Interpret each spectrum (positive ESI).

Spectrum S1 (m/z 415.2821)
95.0849 [11] C7H11+, 107.0846 [18] C8H11+, 133.0651 [30], 147.1160 [22] C11H15+, 161.1324 [15] C12H17+, 215.1797 [12] C16H23+, 357.2796 [55] C24H37O2+ (loss of H3NaO2), 358.2862 [26] C24H38O2+•, 413.2392 [23], 415.2821 [100] precursor
What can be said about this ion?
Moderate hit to ChenoDeoxyCholic acid, CC(CCC(=O)O)C1CCC2C3C(O)CC4CC(O)CCC4(C)C3CCC12C; C24H40O4 as [M+Na]+. The formula is firmer than the structure. Ambiguous: CC(CCC(=O)O)C1CCC2C3CCC4C(O)C(O)CCC4(C)C3CCC12C fits too. It comes off at 6.7 min.

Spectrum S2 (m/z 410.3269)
107.0839 [12], 119.0846 [12] C9H11+, 121.1008 [11] C9H13+, 135.1165 [13] C10H15+, 147.1158 [11] C11H15+, 149.1330 [11] C11H17+, 215.1785 [19] C16H23+, 247.1691 [12], 357.2784 [100] C24H37O2+ (loss of 2 H2O + NH3), 358.2816 [19]
Which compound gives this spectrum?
[M+NH4]+ of C24H40O4. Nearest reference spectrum Deoxycholic acid, CC(CCC(=O)O)C1CCC2C3CCC4CC(O)CCC4(C)C3CC(O)C12C; the fit is partial, so an isomer is as likely. Could also be ChenoDeoxyCholic acid (CC(CCC(=O)O)C1CCC2C3C(O)CC4CC(O)CCC4(C)C3CCC12C). It comes off at 6.8 min.

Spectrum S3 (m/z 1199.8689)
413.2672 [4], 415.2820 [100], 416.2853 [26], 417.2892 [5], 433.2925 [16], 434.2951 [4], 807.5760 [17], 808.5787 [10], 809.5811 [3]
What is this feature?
No confident match or formula. It comes off at 6.8 min.

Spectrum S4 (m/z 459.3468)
149.0953 [100] C10H13O+, 175.1466 [33], 177.1634 [28] C13H21+, 185.1326 [28] C14H17+, 187.1468 [47] C14H19+, 189.1642 [35] C14H21+, 199.1479 [29] C15H19+, 231.1374 [27] C15H19O2+, 233.1534 [48] C15H21O2+, 411.3265 [28] C28H43O2+ (loss of CH4O2)
Annotation?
The ion is C29H47O4+. (p = 0.99). It comes off at 6.9 min.

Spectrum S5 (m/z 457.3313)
149.0958 [100] C10H13O+, 161.1323 [28] C12H17+, 175.1471 [38] C13H19+, 185.1326 [40] C14H17+, 187.1482 [45] C14H19+, 189.1637 [42] C14H21+, 231.1375 [31] C15H19O2+, 233.1544 [33], 411.3257 [26] C28H43O2+ (loss of CH2O2), 439.3195 [28] C29H43O3+ (loss of H2O)
Annotation?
C29H45O4+; most likely C29H44O4 as [M+H]+. No structure assigned. (p = 0.85). It comes off at 6.9 min.
Ranked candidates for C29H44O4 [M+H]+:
0.11 30-Norhederagenin, C=C1CCC2(C(=O)O)CCC3(C)C(=CCC4C5(C)CCC(O)C(C)(CO)C5CCC43C)C2C1
0.04 CC(C)=CCCC1=C2C(CC3(C)C2CC(O)C2C4(C)CCC(O)C(C)C4CCC23C)OC1=O
0.85 other

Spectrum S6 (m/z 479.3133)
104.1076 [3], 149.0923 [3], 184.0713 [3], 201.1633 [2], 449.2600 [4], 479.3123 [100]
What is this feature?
No confident match or formula. It comes off at 6.9 min.

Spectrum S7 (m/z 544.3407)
86.0955 [6] C5H12N+, 104.1066 [20] C5H14NO+, 124.9985 [9], 184.0728 [100] C5H15NO4P+, 185.0756 [7], 258.1097 [3], 526.3300 [3], 531.2953 [4], 532.2971 [3], 544.3441 [19] precursor
Which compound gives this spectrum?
Level 3: LPC 20:4 | C28H50NO7P | [M+H]+. It comes off at 6.9 min.

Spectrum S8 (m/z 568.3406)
86.0981 [5], 95.0852 [4] C7H11+, 104.1066 [29] C5H14NO+, 184.0733 [100] C5H15NO4P+, 507.2482 [9], 531.2963 [9], 543.3152 [9], 544.3265 [5], 549.3095 [10], 568.3397 [20] precursor
What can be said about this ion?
LPC 22:6, C30H50NO7P, [M+H]+; lysophosphatidylcholine by its class-specific fragments. The chain is known only by its carbons and double bonds. It comes off at 6.9 min.

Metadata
Sample origin: Rattus norvegicus
Instrument: impact
Sample metadata: material: cecal content; method: C18 reversed-phase UHPLC, positive mode, Bruker maXis Impact
MassIVE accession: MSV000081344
